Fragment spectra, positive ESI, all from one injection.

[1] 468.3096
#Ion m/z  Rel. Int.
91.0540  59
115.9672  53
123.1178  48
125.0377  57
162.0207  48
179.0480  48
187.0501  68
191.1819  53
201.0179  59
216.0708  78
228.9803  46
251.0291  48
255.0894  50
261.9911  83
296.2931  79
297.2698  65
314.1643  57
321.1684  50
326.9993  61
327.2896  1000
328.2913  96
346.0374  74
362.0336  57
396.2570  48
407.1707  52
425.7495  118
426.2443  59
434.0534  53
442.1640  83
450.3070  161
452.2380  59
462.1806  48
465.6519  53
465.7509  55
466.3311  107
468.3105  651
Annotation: [M+H]+ of LPE 17:0, C22H46NO7P (rule-based lipid annotation). Retention time: 8.8 min.

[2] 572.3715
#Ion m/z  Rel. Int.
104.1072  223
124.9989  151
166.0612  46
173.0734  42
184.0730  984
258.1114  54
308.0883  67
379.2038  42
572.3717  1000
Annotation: lysophosphatidylcholine; LPC 22:4; C30H54NO7P; [M+H]+. Double-bond position and branching are not determined. Retention time: 8.8 min.

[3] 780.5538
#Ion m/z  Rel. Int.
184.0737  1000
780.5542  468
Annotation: Lipid: PC 36:5 (C44H78NO8P, [M+H]+). Retention time: 8.8 min.

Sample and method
Species: Mus musculus
Instrument: Bruker impact HD (Q-TOF)
Study design: Maternal and fetal metabolites of pregnant mice at embryonic day 16.5 were profiled by LC-MS.
Time: embryonic day 16.5
Study: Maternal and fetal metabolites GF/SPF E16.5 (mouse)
Keywords: Fetomaternal, Germ-Free, Pregnancy, Microbiome
Repository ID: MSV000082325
